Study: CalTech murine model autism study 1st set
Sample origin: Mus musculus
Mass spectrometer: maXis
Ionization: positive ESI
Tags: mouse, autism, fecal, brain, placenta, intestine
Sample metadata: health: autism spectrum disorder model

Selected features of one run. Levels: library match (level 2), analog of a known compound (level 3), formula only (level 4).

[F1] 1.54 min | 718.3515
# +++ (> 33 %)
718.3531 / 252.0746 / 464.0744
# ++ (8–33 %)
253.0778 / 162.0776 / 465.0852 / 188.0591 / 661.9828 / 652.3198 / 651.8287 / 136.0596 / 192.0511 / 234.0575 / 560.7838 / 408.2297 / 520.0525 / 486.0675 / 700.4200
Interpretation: Not annotated.

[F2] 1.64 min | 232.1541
# +++ (> 33 %)
232.1537 [C11H22NO4+ (precursor)]
# ++ (8–33 %)
85.0280 [C4H5O2+ (C7H17NO2 lost)] / 173.0808 [C8H13O4+ (C3H9N lost)]
# + (≤ 8 %)
144.1011 [C7H14NO2+ (C4H8O2 lost)] / 86.0309 / 174.0864
Interpretation: [M+H]+ of CAR 4:0, C11H21NO4; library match, given at the level the spectrum supports.

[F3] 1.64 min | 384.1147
# +++ (> 33 %)
252.0724 [C9H10N5O4+ (C5H8O4 lost)] / 384.1154 [C14H18N5O8+ (precursor)]
# ++ (8–33 %)
162.0770 [C7H8N5+] / 188.0564 [C8H6N5O+ (C6H12O7 lost)] / 192.0509 [C7H6N5O2+ (C7H12O6 lost)] / 136.0614 [C5H6N5+ protonated adenine] / 234.0629 / 253.0748
# + (≤ 8 %)
206.0669 [C8H8N5O2+ (C6H10O6 lost)]
Interpretation: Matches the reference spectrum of S-N6-succinyladenosine. Formula C14H17N5O8, ion [M+H]+, structure O=C(O)CC(Nc1ncnc2c1ncn2C1OC(CO)C(O)C1O)C(=O)O.

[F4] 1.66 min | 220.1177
# +++ (> 33 %)
220.1175 [C9H18NO5+ (precursor)]
# ++ (8–33 %)
90.0547 [C3H8NO2+ (C6H10O3 lost)] / 202.1068 [C9H16NO4+ (H2O lost)]
# + (≤ 8 %)
184.0967 [C9H14NO3+ (2 H2O lost)] / 124.0754 [C7H10NO+ (C2H8O4 lost)] / 116.0337 [C4H6NO3+ (C5H12O2 lost)] / 103.0747 [C5H11O2+ (C4H7NO3 lost)] / 142.0860 [C7H12NO2+ (C2H6O3 lost)] / 98.0234 [C4H4NO2+ (C5H14O3 lost)] / 174.1121 [C8H16NO3+ (CH2O2 lost)] / 85.0646 [C5H9O+ (C4H9NO4 lost)] / 160.0971 [C7H14NO3+ (C2H4O2 lost)] / 166.0842 / 91.0585 / 113.0593
Interpretation: C9H17NO5, seen as [M+H]+. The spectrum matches pantothenic acid, CC(C)(CO)C(O)C(=O)NCCC(=O)O (MSI level 2).

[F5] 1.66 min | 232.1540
# +++ (> 33 %)
232.1539 [C11H22NO4+ (precursor)] / 85.0281 [C4H5O2+ (C7H17NO2 lost)]
# ++ (8–33 %)
173.0806 [C8H13O4+ (C3H9N lost)]
# + (≤ 8 %)
144.1031
Interpretation: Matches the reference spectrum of CAR 4:0: C11H21NO4, ion [M+H]+.

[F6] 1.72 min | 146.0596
# +++ (> 33 %)
146.0598 [C9H8NO+ (precursor)] / 118.0647 [C8H8N+ (CO lost)]
# + (≤ 8 %)
119.0689 / 117.0570
Interpretation: Composition C9H8NO+; not identified further. May be an in-source fragment. Estimated probability 1.00.

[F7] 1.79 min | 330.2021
# +++ (> 33 %)
330.2015 [C15H28N3O5+ (precursor)] / 217.1184 [C9H17N2O4+ (C6H11NO lost)] / 201.0866 [C8H13N2O4+ (C7H15NO lost)] / 86.0966 [C5H12N+]
# ++ (8–33 %)
116.0692 / 129.1014 [C6H13N2O+] / 102.0534 / 183.1494 [C10H19N2O+ (C5H9NO4 lost)] / 132.1019 [C6H14NO2+ (C9H14N2O3 lost)] / 173.0913 [C7H13N2O3+ (C8H15NO2 lost)] / 156.0790 / 326.1960 / 173.1270 [C8H17N2O2+ (C7H11NO3 lost)] / 199.1737 / 257.1624 / 312.1943 / 211.1452 / 324.1652
Interpretation: Composition C15H28N3O5+; not identified further. Estimated probability 0.91.
Candidates for C15H27N3O5 [M+H]+, with the chance of each: Leu-Pro-Thr, CC(C)CC(N)C(=O)N1CCCC1C(=O)NC(C(=O)O)C(C)O: 0.15 | Ile-Pro-Thr, CCC(C)C(N)C(=O)N1CCCC1C(=O)NC(C(=O)O)C(C)O: 0.11 | Ile-Thr-Pro, CCC(C)C(N)C(=O)NC(C(=O)N1CCCC1C(=O)O)C(C)O: 0.06 | Leu-Thr-Pro, CC(C)CC(N)C(=O)NC(C(=O)N1CCCC1C(=O)O)C(C)O: 0.04 | other: 0.64

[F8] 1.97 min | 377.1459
# +++ (> 33 %)
377.1461 [C17H21N4O6+ (precursor)] / 243.0864
# ++ (8–33 %)
172.0874 [C10H10N3+]
# + (≤ 8 %)
216.0798 [C16H10N+ (CH11N3O6 lost)] / 244.0927 / 198.0646 / 359.1330 [C17H19N4O5+ (H2O lost)] / 200.0844 / 86.0954 [C5H12N+] / 301.1161 [C16H17N2O4+ (CH4N2O2 lost)] / 337.1680 / 214.1287 / 263.1359 / 212.1091 / 373.6512 / 173.0764 / 363.2032 / 199.1887
Interpretation: Riboflavin, Cc1cc2nc3c(=O)[nH]c(=O)nc-3n(CC(O)C(O)C(O)CO)c2cc1C or a close isomer (C17H20N4O6, [M+H]+). Estimated probability 0.93.
Candidates for C17H20N4O6 [M+H]+, with the chance of each: Riboflavin, Cc1cc2nc3c(=O)[nH]c(=O)nc-3n(CC(O)C(O)C(O)CO)c2cc1C: 0.46 | other: 0.54

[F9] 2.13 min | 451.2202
# +++ (> 33 %)
120.0809 [C8H10N+] / 281.1116 [C13H17N2O5+ (C8H14N2O2 lost)]
# ++ (8–33 %)
451.2184 [C21H31N4O7+ (precursor)] / 318.1789 [C17H24N3O3+ (C4H7NO4 lost)] / 86.0957 [C5H12N+] / 143.1175 [C7H15N2O+] / 282.1128 / 273.1582 [C16H21N2O2+ (C5H10N2O5 lost)] / 171.1122 [C8H15N2O2+]
# + (≤ 8 %)
319.1728 / 121.0865 / 309.1596 [C19H21N2O2+ (C2H10N2O5 lost)] / 146.0301 / 449.1787 / 129.1011 / 385.6969 / 444.4567 / 162.0297
Interpretation: C21H31N4O7+; most likely C21H30N4O7 as [M+H]+. No structure assigned. Estimated probability 0.95.

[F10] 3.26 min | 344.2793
# +++ (> 33 %)
344.2795 [C19H38NO4+ (precursor)]
# ++ (8–33 %)
85.0274 [C4H5O2+]
# + (≤ 8 %)
285.2028 / 144.1042 / 286.2066 / 183.1739 [C12H23O+ (C7H15NO3 lost)] / 271.9836 / 145.0982 / 163.8605 / 230.1077 / 149.1416 / 267.1000 / 162.0545 / 161.0943 / 261.0165 / 129.0987 / 158.0158 / 175.0574
Interpretation: Composition C19H38NO4+; not identified further. Class: Fatty Acyls. Estimated probability 1.00.

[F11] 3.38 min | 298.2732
# +++ (> 33 %)
280.2627 [C18H34NO+ (H2O lost)]
# ++ (8–33 %)
281.2690 / 134.1767 / 163.1102 / 280.2317 / 287.9818 / 281.2108 / 296.2943 / 107.0860 [C8H11+ (C10H25NO2 lost)] / 109.1007 [C8H13+ (C10H23NO2 lost)] / 130.0751 / 133.0624 / 217.0815 / 219.1982 / 279.2137 / 285.1848
# + (≤ 8 %)
262.2314 / 283.8681
Interpretation: Composition C18H36NO2+; not identified further. Estimated probability 0.97.

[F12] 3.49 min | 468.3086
# +++ (> 33 %)
184.0729 [C5H15NO4P+] / 468.3070 [C22H47NO7P+ (precursor)]
# ++ (8–33 %)
185.0781
# + (≤ 8 %)
124.9990
Interpretation: Composition C22H47NO7P+; not identified further. Estimated probability 1.00.

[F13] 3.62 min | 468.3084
# +++ (> 33 %)
468.3085 [C22H47NO7P+ (precursor)] / 184.0730 [C5H15NO4P+]
# ++ (8–33 %)
104.1070 [C5H14NO+]
# + (≤ 8 %)
450.2940 / 185.0771 / 124.9986 [C2H6O4P+] / 285.2433 / 166.0638 / 105.1093
Interpretation: Lipid: LPC 14:0 (C22H46NO7P, [M+H]+).

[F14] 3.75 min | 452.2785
# +++ (> 33 %)
452.2745 [C21H43NO7P+ (precursor)] / 311.2587 [C19H35O3+ (C2H8NO4P lost)]
# ++ (8–33 %)
391.2220 [C19H36O6P+ (C2H7NO lost)] / 434.2794 / 312.2605 / 237.2331 / 435.2664 / 216.0541 [C9H13O4P+•] / 329.6823 / 137.1354 / 297.9040 / 171.0979 / 329.2430
# + (≤ 8 %)
83.0855 [C6H11+] / 210.0974 / 217.0084 / 347.1871 / 156.0745
Interpretation: [M+H]+ of LPE 16:1, C21H42NO7P (rule-based lipid annotation).

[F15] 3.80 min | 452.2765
# +++ (> 33 %)
311.2585 [C19H35O3+ (C2H8NO4P lost)] / 452.2769 [C21H43NO7P+ (precursor)]
# ++ (8–33 %)
312.2602 / 391.2148 / 448.7660 / 433.0354 / 142.0256 [C2H9NO4P+] / 203.1878
# + (≤ 8 %)
242.0334 / 380.7011 / 380.7234 / 361.1632 / 209.0490 / 389.3246 / 271.2149 / 81.0352 / 181.2027 / 187.0234
Interpretation: Fragments are those of a lysophosphatidylethanolamine. Mass fits LPE 16:1, C21H42NO7P, as [M+H]+. The chain is known only by its carbons and double bonds.

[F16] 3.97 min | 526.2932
# +++ (> 33 %)
385.2729 [C25H37O3+ (C2H8NO4P lost)] / 526.2934 [C27H45NO7P+ (precursor)]
# ++ (8–33 %)
386.2762
# + (≤ 8 %)
385.2226
Interpretation: LPE 22:6, C27H44NO7P, [M+H]+; lysophosphatidylethanolamine by its class-specific fragments.

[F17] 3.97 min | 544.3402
# +++ (> 33 %)
184.0730 [C5H15NO4P+] / 544.3412 [C28H51NO7P+ (precursor)]
# + (≤ 8 %)
361.2747 / 185.0763
Interpretation: lysophosphatidylcholine; LPC 20:4; C28H50NO7P; [M+H]+.

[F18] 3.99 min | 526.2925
# +++ (> 33 %)
385.2725 [C25H37O3+ (C2H8NO4P lost)]
# ++ (8–33 %)
386.2720 / 526.2919 [C27H45NO7P+ (precursor)] / 91.0549 [C7H7+] / 105.0710
# + (≤ 8 %)
74.9576 / 117.0705 [C9H9+] / 345.0649 / 453.6545 / 84.0437 [C4H6NO+] / 508.2832 [C27H43NO6P+ (H2O lost)] / 523.3248 / 184.0686 / 299.9640 / 169.1059 / 93.0702 [C7H9+] / 361.0217 / 271.1862
Interpretation: Composition C27H45NO7P+; not identified further. Estimated probability 0.97.

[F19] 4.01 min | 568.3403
# +++ (> 33 %)
184.0727 [C5H15NO4P+] / 568.3386 [C30H51NO7P+ (precursor)]
# ++ (8–33 %)
385.2769 [C28H35N+•] / 125.0012
# + (≤ 8 %)
386.2687 [C24H36NO3+ (C6H15O4P lost)] / 185.0739 / 566.3260 / 104.1061 [C5H14NO+] / 507.2438 / 93.0687 / 526.0041
Interpretation: lysophosphatidylcholine; LPC 22:6; C30H50NO7P; [M+H]+.

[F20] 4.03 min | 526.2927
# +++ (> 33 %)
526.2916 [C27H45NO7P+ (precursor)]
# ++ (8–33 %)
385.2730 [C25H37O3+ (C2H8NO4P lost)] / 508.2829 [C27H43NO6P+ (H2O lost)] / 524.2679
# + (≤ 8 %)
386.2724 / 509.2958 / 173.0236 / 481.2367 / 354.2759 / 311.2399 / 93.0686 / 483.2560 / 293.2285 / 145.1011 [C11H13+] / 150.1108 / 482.2374 / 502.9879 / 131.0800
Interpretation: [M+H]+ of LPE 22:6, C27H44NO7P (rule-based lipid annotation). The chain is known only by its carbons and double bonds.

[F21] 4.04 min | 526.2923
# +++ (> 33 %)
526.2915 [C27H45NO7P+ (precursor)] / 385.2733 [C25H37O3+ (C2H8NO4P lost)]
# ++ (8–33 %)
508.2816 [C27H43NO6P+ (H2O lost)] / 524.2736
# + (≤ 8 %)
386.2771 / 216.0644 [C12H10NO3+] / 509.2851 / 354.2774 / 481.2301 / 311.2367 [C22H31O+] / 173.0190 / 465.2369 [C25H38O6P+ (C2H7NO lost)] / 91.0530 / 387.2778 / 198.0519 / 133.1008 / 355.2847
Interpretation: Level 3: LPE 22:6 | C27H44NO7P | [M+H]+. Double-bond position and branching are not determined.

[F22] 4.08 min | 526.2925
# +++ (> 33 %)
526.2922 [C27H45NO7P+ (precursor)]
# ++ (8–33 %)
385.2728 [C25H37O3+ (C2H8NO4P lost)] / 508.2805 [C27H43NO6P+ (H2O lost)] / 524.2724
# + (≤ 8 %)
386.2758 / 481.2324 [C25H38O7P+ (C2H7N lost)] / 311.2418 / 354.2769 / 216.0616 [C5H15NO6P+] / 509.2807 / 155.0082 / 159.1179 / 198.0521 [C5H13NO5P+] / 93.0708 / 133.1043 / 482.2364 / 145.1048 / 510.2803
Interpretation: [M+H]+ of LPE 22:6, C27H44NO7P (rule-based lipid annotation).

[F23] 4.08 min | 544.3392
# +++ (> 33 %)
544.3386 [C28H51NO7P+ (precursor)] / 184.0731 [C5H15NO4P+]
# ++ (8–33 %)
104.1068 [C5H14NO+]
# + (≤ 8 %)
124.9993 [C2H6O4P+] / 185.0747 / 526.3319 / 258.1101 [C8H21NO6P+] / 86.0964 [C5H12N+]
Interpretation: Level 3: LPC 20:4 | C28H50NO7P | [M+H]+.

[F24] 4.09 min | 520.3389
# +++ (> 33 %)
520.3397 [C26H51NO7P+ (precursor)] / 184.0727 [C5H15NO4P+]
# ++ (8–33 %)
104.1064 [C5H14NO+]
# + (≤ 8 %)
124.9989 [C2H6O4P+] / 337.2773 / 258.1053 / 185.0740 / 86.0949 / 502.3331 / 481.2220 / 503.3364
Interpretation: lysophosphatidylcholine; LPC 18:2; C26H50NO7P; [M+H]+.

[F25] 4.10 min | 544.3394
# +++ (> 33 %)
544.3400 [C28H51NO7P+ (precursor)] / 184.0728 [C5H15NO4P+]
# ++ (8–33 %)
104.1065 [C5H14NO+]
# + (≤ 8 %)
125.0000 [C2H6O4P+] / 526.3298 [C28H49NO6P+ (H2O lost)] / 185.0759 / 86.0964 / 361.2747
Interpretation: Level 3: LPC 20:4 | C28H50NO7P | [M+H]+. The chain is known only by its carbons and double bonds.

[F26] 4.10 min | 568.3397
# +++ (> 33 %)
568.3404 [C30H51NO7P+ (precursor)] / 184.0724 [C5H15NO4P+]
# ++ (8–33 %)
104.1062 [C5H14NO+] / 385.2735 [C25H37O3+ (C5H14NO4P lost)] / 566.3238 / 106.0486 [C3H8NO3+]
# + (≤ 8 %)
507.2469 / 88.0384 [C3H6NO2+] / 311.2368 [C22H31O+] / 550.3292 [C30H49NO6P+ (H2O lost)] / 552.2712 / 386.2740 / 185.0755 / 173.0205 [C3H10O6P+] / 124.9991 [C2H6O4P+] / 155.0095 [C3H8O5P+] / 293.2291 / 86.0961
Interpretation: Level 3: LPC 22:6 | C30H50NO7P | [M+H]+. Double-bond position and branching are not determined.

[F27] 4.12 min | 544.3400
# +++ (> 33 %)
544.3398 [C28H51NO7P+ (precursor)] / 184.0728 [C5H15NO4P+]
# ++ (8–33 %)
104.1063 [C5H14NO+]
# + (≤ 8 %)
125.0006 / 361.2744 [C23H37O3+ (C5H14NO4P lost)] / 526.3316 / 185.0745 / 106.0510 / 528.2697 / 258.1082
Interpretation: Fragments are those of a lysophosphatidylcholine. Mass fits LPC 20:4, C28H50NO7P, as [M+H]+.

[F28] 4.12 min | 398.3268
# +++ (> 33 %)
398.3271 [C23H44NO4+ (precursor)]
# ++ (8–33 %)
85.0281 [C4H5O2+]
# + (≤ 8 %)
339.2523 [C20H35O4+ (C3H9N lost)] / 144.1053 / 379.3103 / 237.2191 / 381.3102 / 109.0989 / 390.0937 / 162.1149 / 165.9335 / 301.2096 / 85.0983 / 111.1134 / 123.1173 / 241.1510 / 371.2450
Interpretation: Composition C23H44NO4+; not identified further. Estimated probability 0.99.

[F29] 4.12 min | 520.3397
# +++ (> 33 %)
520.3385 [C26H51NO7P+ (precursor)] / 184.0728 [C5H15NO4P+]
# ++ (8–33 %)
104.1060 [C5H14NO+] / 337.2754 [C24H35N+•] / 185.0768
# + (≤ 8 %)
86.0936 / 467.2056 / 124.9960 / 248.0138 / 130.0822 / 113.0194 / 286.0233 / 456.8676 / 403.3195 / 330.9639 / 387.1322 / 518.7949 / 349.0956
Interpretation: Level 3: LPC 18:2 | C26H50NO7P | [M+H]+. The chain is known only by its carbons and double bonds.
